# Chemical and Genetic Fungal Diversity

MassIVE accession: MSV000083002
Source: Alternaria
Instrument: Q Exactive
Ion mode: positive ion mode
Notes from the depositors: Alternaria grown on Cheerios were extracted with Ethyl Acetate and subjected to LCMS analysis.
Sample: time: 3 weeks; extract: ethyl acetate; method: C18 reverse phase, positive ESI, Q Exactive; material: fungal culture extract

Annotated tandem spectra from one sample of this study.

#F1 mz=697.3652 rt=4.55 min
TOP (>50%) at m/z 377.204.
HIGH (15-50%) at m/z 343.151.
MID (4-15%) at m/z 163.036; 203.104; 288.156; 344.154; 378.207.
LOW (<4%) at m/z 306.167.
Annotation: No annotation.

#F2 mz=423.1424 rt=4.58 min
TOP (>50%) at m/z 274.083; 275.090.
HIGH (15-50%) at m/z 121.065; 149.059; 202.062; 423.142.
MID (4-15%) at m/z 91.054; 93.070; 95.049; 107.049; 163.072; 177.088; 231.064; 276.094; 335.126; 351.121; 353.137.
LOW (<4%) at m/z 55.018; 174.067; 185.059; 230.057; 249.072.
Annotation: Formula only (level 4): ion C24H23O7+; adduct uncertain.
Peaks:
91.054 C7H7+
93.070 C7H9+
95.049 C6H7O+
107.049 C7H7O+
121.065 C8H9O+
149.059 C9H9O2+
202.062 C12H10O3+•
231.064 C13H11O4+
274.083 C15H14O5+•
275.090 C15H15O5+
335.126 C21H19O4+ (loss of C3H4O3)
351.121 C21H19O5+ (loss of C3H4O2)
353.137 C21H21O5+ (loss of C3H2O2)
423.142 C24H23O7+ (precursor)

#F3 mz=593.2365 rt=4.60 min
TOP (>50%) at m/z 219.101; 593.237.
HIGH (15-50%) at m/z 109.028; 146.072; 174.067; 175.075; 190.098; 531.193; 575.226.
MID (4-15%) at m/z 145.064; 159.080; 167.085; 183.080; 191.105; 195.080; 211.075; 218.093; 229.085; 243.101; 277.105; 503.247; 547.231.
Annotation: Formula C33H36O10 ([M+H]+), rings plus double bonds: 16. No structure assigned.
Peaks:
109.028 C6H5O2+
145.064 C10H9O+
146.072 C10H10O+•
159.080 C11H11O+
167.085 C13H11+
174.067 C11H10O2+•
175.075 C11H11O2+
183.080 C13H11O+
190.098 C12H14O2+•
191.105 C12H15O2+
195.080 C14H11O+
211.075 C14H11O2+
218.093 C13H14O3+•
219.101 C13H15O3+
229.085 C14H13O3+
243.101 C15H15O3+
277.105 C15H17O5+
547.231 C32H35O8+ (loss of CH2O2)
575.226 C33H35O9+ (loss of H2O)
593.237 C33H37O10+ (precursor)

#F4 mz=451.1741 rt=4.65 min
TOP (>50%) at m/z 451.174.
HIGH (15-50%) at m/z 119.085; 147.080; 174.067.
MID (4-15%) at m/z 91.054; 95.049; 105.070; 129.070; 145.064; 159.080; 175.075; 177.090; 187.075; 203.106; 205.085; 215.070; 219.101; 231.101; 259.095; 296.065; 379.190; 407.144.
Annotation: Ion formula probably C26H27O7+.
Peaks:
91.054 C7H7+
95.049 C6H7O+
105.070 C8H9+
119.085 C9H11+
129.070 C10H9+
145.064 C10H9O+
147.080 C10H11O+
159.080 C11H11O+
174.067 C11H10O2+•
175.075 C11H11O2+
187.075 C12H11O2+
203.106 C13H15O2+
205.085 C12H13O3+
215.070 C13H11O3+
219.101 C13H15O3+
231.101 C14H15O3+
259.095 C15H15O4+
379.190 C24H27O4+ (loss of C2O3)
451.174 C26H27O7+ (precursor)

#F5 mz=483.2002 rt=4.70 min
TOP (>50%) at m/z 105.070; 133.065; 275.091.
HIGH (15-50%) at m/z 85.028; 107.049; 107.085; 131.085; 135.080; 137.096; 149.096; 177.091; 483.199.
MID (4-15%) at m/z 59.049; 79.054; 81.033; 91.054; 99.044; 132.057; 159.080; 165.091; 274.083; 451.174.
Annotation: Composition C27H31O8+; not identified further.
Peaks:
59.049 C3H7O+
79.054 C6H7+
81.033 C5H5O+
85.028 C4H5O2+
91.054 C7H7+
99.044 C5H7O2+
105.070 C8H9+
107.049 C7H7O+
107.085 C8H11+
131.085 C10H11+
132.057 C9H8O+•
133.065 C9H9O+
135.080 C9H11O+
137.096 C9H13O+
149.096 C10H13O+
159.080 C11H11O+
165.091 C10H13O2+
177.091 C11H13O2+
274.083 C15H14O5+•
275.091 C15H15O5+
451.174 C26H27O7+ (loss of CH4O)
483.199 C27H31O8+ (precursor)

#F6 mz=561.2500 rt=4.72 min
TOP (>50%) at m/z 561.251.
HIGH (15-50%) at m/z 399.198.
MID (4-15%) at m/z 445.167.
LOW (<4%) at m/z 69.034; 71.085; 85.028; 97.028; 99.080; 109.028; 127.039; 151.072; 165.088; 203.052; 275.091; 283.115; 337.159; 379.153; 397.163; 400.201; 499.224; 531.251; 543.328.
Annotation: Likely formula C24H42O13 ([M+Na]+, ion C24H42NaO13+). Likely class: Saccharolipids.
Structure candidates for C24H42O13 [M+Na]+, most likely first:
0.09 CCC(C)CC(=O)OC1C(CO)OC(OC2(CO)OC(CO)C(O)C2O)C(OC(=O)CC(C)CC)C1O
0.04 CCCCCC(=O)OC(C(=O)CCCCC)C1(OC2OC(CO)C(O)C(O)C2O)OC(CO)C(O)C1O
0.87 none of these
Peaks:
85.028 C4H5O2+
99.080 C6H11O+
127.039 C6H7O3+
151.072 C7H12NaO2+
165.088 C8H14NaO2+
203.052 C6H12NaO6+
275.091 C15H15O5+
283.115 C12H20NaO6+
399.198 C18H32NaO8+
445.167 C18H30NaO11+
561.251 C24H42NaO13+ (precursor)

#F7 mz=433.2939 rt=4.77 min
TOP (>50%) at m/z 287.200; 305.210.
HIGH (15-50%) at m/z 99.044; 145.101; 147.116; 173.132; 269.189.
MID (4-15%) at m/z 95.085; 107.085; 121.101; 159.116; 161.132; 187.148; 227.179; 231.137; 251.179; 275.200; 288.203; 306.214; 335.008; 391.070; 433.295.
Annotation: Composition C26H41O5+; not identified further.
Peaks:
95.085 C7H11+
99.044 C5H7O2+
107.085 C8H11+
145.101 C11H13+
147.116 C11H15+
159.116 C12H15+
161.132 C12H17+
173.132 C13H17+
187.148 C14H19+
227.179 C17H23+
231.137 C15H19O2+
269.189 C19H25O+
275.200 C18H27O2+
287.200 C19H27O2+
305.210 C19H29O3+
433.295 C26H41O5+ (precursor)

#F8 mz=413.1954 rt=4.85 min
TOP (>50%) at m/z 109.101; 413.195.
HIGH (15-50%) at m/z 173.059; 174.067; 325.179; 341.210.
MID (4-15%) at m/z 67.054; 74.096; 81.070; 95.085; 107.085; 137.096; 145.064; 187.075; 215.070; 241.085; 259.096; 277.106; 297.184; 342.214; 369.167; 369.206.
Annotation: Composition C24H29O6+; not identified further.
Peaks:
67.054 C5H7+
81.070 C6H9+
95.085 C7H11+
107.085 C8H11+
109.101 C8H13+
137.096 C9H13O+
145.064 C10H9O+
173.059 C11H9O2+
174.067 C11H10O2+•
187.075 C12H11O2+
215.070 C13H11O3+
241.085 C15H13O3+
259.096 C15H15O4+
277.106 C15H17O5+
297.184 C20H25O2+
325.179 C21H25O3+ (loss of C3H4O3)
341.210 C22H29O3+ (loss of C2O3)
369.206 C23H29O4+ (loss of CO2)
413.195 C24H29O6+ (precursor)

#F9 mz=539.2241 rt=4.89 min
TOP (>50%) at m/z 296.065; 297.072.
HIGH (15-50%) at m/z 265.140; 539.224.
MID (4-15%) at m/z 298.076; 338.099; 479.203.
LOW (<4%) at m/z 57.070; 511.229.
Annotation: Likely formula C28H36O9 ([M+Na]+, ion C28H36NaO9+).
Peaks:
265.140 C13H22NaO4+
296.065 C15H13NaO5+•
297.072 C15H14NaO5+
479.203 C26H32NaO7+ (loss of C2H4O2)
539.224 C28H36NaO9+ (precursor)

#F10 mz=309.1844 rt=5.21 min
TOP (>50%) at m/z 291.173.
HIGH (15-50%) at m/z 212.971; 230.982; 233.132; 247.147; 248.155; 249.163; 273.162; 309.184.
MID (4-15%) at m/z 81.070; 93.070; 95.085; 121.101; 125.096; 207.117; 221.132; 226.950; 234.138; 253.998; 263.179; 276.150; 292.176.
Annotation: Composition C21H25O2+; not identified further.
Peaks:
81.070 C6H9+
93.070 C7H9+
95.085 C7H11+
125.096 C8H13O+
207.117 C16H15+
221.132 C17H17+ (loss of C4H8O2)
233.132 C18H17+ (loss of C3H8O2)
247.147 C19H19+ (loss of C2H6O2)
248.155 C19H20+•
249.163 C19H21+ (loss of C2H4O2)
263.179 C20H23+ (loss of CH2O2)
273.162 C21H21+ (loss of 2 H2O)
276.150 C20H20O+•
291.173 C21H23O+ (loss of H2O)
309.184 C21H25O2+ (precursor)

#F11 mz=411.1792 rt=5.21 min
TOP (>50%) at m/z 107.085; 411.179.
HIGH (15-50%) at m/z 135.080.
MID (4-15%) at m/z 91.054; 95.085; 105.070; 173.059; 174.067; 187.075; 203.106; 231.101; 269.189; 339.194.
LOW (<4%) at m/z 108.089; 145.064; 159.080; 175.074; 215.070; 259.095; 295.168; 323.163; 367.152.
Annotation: Composition C24H27O6+; not identified further.
Peaks:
91.054 C7H7+
95.085 C7H11+
105.070 C8H9+
107.085 C8H11+
135.080 C9H11O+
145.064 C10H9O+
173.059 C11H9O2+
174.067 C11H10O2+•
175.074 C11H11O2+
187.075 C12H11O2+
203.106 C13H15O2+
231.101 C14H15O3+
259.095 C15H15O4+
295.168 C20H23O2+
323.163 C21H23O3+ (loss of C3H4O3)
339.194 C22H27O3+ (loss of C2O3)
367.152 C22H23O5+ (loss of C2H4O)
411.179 C24H27O6+ (precursor)

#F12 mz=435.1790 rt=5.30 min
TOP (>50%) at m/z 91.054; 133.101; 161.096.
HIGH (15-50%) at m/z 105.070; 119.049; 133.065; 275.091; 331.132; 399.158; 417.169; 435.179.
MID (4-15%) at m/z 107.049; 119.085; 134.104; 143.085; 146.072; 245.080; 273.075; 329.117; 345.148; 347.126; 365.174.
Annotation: Ion formula probably C26H27O6+.
Peaks:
91.054 C7H7+
105.070 C8H9+
107.049 C7H7O+
119.049 C8H7O+
119.085 C9H11+
133.065 C9H9O+
133.101 C10H13+
143.085 C11H11+
161.096 C11H13O+
245.080 C14H13O4+
273.075 C15H13O5+
275.091 C15H15O5+
329.117 C22H17O3+
331.132 C22H19O3+
345.148 C23H21O3+ (loss of C3H6O3)
347.126 C22H19O4+ (loss of C4H8O2)
365.174 C23H25O4+ (loss of C3H2O2)
399.158 C26H23O4+ (loss of 2 H2O)
417.169 C26H25O5+ (loss of H2O)
435.179 C26H27O6+ (precursor)

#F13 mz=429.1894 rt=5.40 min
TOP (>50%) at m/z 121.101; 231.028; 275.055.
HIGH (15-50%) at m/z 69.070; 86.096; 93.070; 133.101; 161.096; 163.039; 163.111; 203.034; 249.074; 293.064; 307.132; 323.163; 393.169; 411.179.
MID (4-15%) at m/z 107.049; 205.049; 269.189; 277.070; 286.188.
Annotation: Level 4: C24H29O7+.
Peaks:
69.070 C5H9+
93.070 C7H9+
107.049 C7H7O+
133.101 C10H13+
161.096 C11H13O+
163.039 C9H7O3+
163.111 C11H15O+
203.034 C11H7O4+
205.049 C11H9O4+
231.028 C12H7O5+
249.074 C13H13O5+
269.189 C19H25O+
275.055 C14H11O6+
277.070 C14H13O6+
293.064 C14H13O7+
307.132 C20H19O3+
323.163 C21H23O3+
393.169 C24H25O5+ (loss of 2 H2O)
411.179 C24H27O6+ (loss of H2O)

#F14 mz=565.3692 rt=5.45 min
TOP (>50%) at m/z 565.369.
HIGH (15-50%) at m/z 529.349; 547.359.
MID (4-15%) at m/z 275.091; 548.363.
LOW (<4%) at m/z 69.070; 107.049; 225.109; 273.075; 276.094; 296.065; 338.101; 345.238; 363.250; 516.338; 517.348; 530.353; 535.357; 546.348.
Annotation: Likely formula C30H54O8 ([M+Na]+, ion C30H54NaO8+).
Peaks:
225.109 C10H18NaO4+
345.238 C20H34NaO3+
517.348 C29H50NaO6+ (loss of CH4O2)
547.359 C30H52NaO7+ (loss of H2O)
565.369 C30H54NaO8+ (precursor)

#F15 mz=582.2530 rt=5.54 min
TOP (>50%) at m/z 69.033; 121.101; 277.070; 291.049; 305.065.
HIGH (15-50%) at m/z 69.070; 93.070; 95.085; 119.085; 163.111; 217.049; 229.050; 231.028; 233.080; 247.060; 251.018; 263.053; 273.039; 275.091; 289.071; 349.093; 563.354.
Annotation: Likely formula C28H36O12 ([M+NH4]+, ion C28H40NO12+).
Structure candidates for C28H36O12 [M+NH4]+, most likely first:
0.19 Penicillactone C, CCCCCCC1C=C(C2(C(=O)OC)CC(C(O)C(O)CC=CC(=O)OC)CC23C(=O)OC(=O)C3=CO)C(=O)O1
0.12 Penicillactone D, CCCCCCC1C=C(C2(C(=O)OC)CC(C(O)C3CC=CC(=O)O3)CC23C(=O)OC(O)C3C(=O)OC)C(=O)O1
0.69 none of these
Peaks:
69.033 C4H5O+
69.070 C5H9+
93.070 C7H9+
95.085 C7H11+
119.085 C9H11+
163.111 C11H15O+
217.049 C12H9O4+
229.050 C13H9O4+
231.028 C12H7O5+
233.080 C13H13O4+
247.060 C13H11O5+
251.018 C11H7O7+
273.039 C14H9O6+
275.091 C15H15O5+
277.070 C14H13O6+
289.071 C15H13O6+
291.049 C14H11O7+
305.065 C15H13O7+

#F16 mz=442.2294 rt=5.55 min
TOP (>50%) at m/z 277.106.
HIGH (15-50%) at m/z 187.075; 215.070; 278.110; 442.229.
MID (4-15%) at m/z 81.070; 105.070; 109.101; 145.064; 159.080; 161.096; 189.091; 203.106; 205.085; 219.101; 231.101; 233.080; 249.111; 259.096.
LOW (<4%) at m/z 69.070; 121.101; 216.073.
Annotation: Unknown.

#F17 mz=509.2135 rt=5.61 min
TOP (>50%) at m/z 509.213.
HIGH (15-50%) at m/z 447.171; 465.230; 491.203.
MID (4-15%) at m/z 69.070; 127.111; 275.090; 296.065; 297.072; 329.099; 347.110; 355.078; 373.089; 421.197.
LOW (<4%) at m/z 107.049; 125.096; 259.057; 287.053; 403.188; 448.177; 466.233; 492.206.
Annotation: Likely formula C27H34O8 ([M+Na]+, ion C27H34NaO8+).
Peaks:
69.070 C5H9+
107.049 C7H7O+
125.096 C8H13O+
127.111 C8H15O+
259.057 C12H12NaO5+
275.090 C15H15O5+
287.053 C13H12NaO6+
296.065 C15H13NaO5+•
297.072 C15H14NaO5+
329.099 C16H18NaO6+
347.110 C16H20NaO7+
355.078 C17H16NaO7+
373.089 C17H18NaO8+
403.188 C24H28NaO4+
421.197 C24H30NaO5+ (loss of C3H4O3)
491.203 C27H32NaO7+ (loss of H2O)
509.213 C27H34NaO8+ (precursor)

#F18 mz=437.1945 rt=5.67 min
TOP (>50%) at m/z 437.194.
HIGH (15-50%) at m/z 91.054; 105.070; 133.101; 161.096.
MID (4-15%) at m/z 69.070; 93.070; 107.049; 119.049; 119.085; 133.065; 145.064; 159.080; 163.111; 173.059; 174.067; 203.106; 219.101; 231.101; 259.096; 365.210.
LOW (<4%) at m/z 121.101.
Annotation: Composition C26H29O6+; not identified further. May be an in-source fragment.
Peaks:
69.070 C5H9+
91.054 C7H7+
93.070 C7H9+
105.070 C8H9+
107.049 C7H7O+
119.049 C8H7O+
119.085 C9H11+
133.065 C9H9O+
133.101 C10H13+
145.064 C10H9O+
159.080 C11H11O+
161.096 C11H13O+
163.111 C11H15O+
173.059 C11H9O2+
174.067 C11H10O2+•
203.106 C13H15O2+
219.101 C13H15O3+
231.101 C14H15O3+
259.096 C15H15O4+
365.210 C24H29O3+ (loss of C2O3)
437.194 C26H29O6+ (precursor)

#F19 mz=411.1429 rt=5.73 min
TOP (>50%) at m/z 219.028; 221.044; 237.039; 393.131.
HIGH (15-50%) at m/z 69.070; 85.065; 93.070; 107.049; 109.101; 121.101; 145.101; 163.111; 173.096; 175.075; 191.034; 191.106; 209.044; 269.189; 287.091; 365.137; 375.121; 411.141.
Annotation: Composition C23H23O7+; not identified further.
Peaks:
69.070 C5H9+
85.065 C5H9O+
93.070 C7H9+
107.049 C7H7O+
109.101 C8H13+
145.101 C11H13+
163.111 C11H15O+
173.096 C12H13O+
175.075 C11H11O2+
191.034 C10H7O4+
191.106 C12H15O2+
209.044 C10H9O5+
219.028 C11H7O5+
221.044 C11H9O5+
237.039 C11H9O6+
287.091 C16H15O5+
365.137 C22H21O5+ (loss of CH2O2)
375.121 C23H19O5+ (loss of 2 H2O)
393.131 C23H21O6+ (loss of H2O)
411.141 C23H23O7+ (precursor)

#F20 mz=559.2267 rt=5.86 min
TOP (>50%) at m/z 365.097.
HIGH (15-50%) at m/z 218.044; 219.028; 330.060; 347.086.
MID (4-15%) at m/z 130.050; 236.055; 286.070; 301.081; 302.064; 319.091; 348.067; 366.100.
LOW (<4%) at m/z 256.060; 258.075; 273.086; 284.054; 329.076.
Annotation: Composition C28H35N2O10+; not identified further.
Peaks:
130.050 C5H8NO3+
218.044 C11H8NO4+
219.028 C11H7O5+
236.055 C11H10NO5+
286.070 C15H12NO5+
301.081 C15H13N2O5+
319.091 C15H15N2O6+
330.060 C16H12NO7+
347.086 C16H15N2O7+
365.097 C16H17N2O8+
